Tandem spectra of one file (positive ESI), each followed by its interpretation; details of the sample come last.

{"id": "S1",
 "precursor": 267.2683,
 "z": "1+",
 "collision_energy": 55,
 "peak_list": [[55.055, 343, "C4H7+"], [57.071, 999, "C4H9+"], [67.055, 633, "C5H7+"], [69.071, 275, "C5H9+"], [71.086, 388, "C5H11+"], [81.071, 582, "C6H9+"], [83.086, 239, "C6H11+"], [95.086, 584, "C7H11+"], [108.881, 79], [109.102, 106, "C8H13+"], [252.843, 89]]}
ID: Composition C18H35O+; not identified further. Class: Fatty Acyls. tR 15.5 min.

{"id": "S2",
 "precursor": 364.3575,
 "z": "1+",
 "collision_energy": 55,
 "peak_list": [[55.055, 975, "C4H7+"], [57.071, 360, "C4H9+"], [57.980, 113], [67.055, 695, "C5H7+"], [69.071, 992, "C5H9+"], [72.057, 106], [79.055, 144, "C6H7+"], [81.071, 999, "C6H9+"], [83.086, 762, "C6H11+"], [93.070, 427, "C7H9+"], [95.086, 879, "C7H11+"], [97.065, 231, "C6H9O+"], [97.102, 332, "C7H13+"], [107.086, 196, "C8H11+"], [109.102, 533, "C8H13+"], [116.156, 109], [119.086, 149, "C9H11+"], [121.101, 312, "C9H13+"], [123.117, 191, "C9H15+"], [198.046, 142], [208.020, 119], [248.820, 118], [262.824, 114], [304.867, 842]]}
ID: Composition C24H46NO+; not identified further. tR 15.4 min.

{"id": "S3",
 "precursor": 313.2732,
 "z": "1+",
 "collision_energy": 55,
 "peak_list": [[55.055, 215, "C4H7+"], [57.034, 459, "C3H5O+"], [57.071, 999, "C4H9+"], [59.972, 202], [71.042, 267], [71.044, 172], [71.047, 262], [71.086, 551, "C5H11+"], [77.954, 189], [81.071, 399, "C6H9+"], [83.086, 185, "C6H11+"], [95.086, 411, "C7H11+"], [102.092, 229], [116.107, 376], [304.873, 250]]}
ID: Composition C19H37O3+; not identified further. tR 15.6 min.

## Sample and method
Species: Bacteroides fragilis
MS platform: Thermo Q-Exactive HF
Study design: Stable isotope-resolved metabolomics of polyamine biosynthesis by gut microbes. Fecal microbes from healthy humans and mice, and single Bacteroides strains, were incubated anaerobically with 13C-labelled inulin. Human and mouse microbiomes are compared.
Sample: material: microbial cells; method: Fmoc-derivatization-LC-HRMS; time: 24 h; treatment: 13C-labelled inulin tracer; strain: ATCC 25285
Study: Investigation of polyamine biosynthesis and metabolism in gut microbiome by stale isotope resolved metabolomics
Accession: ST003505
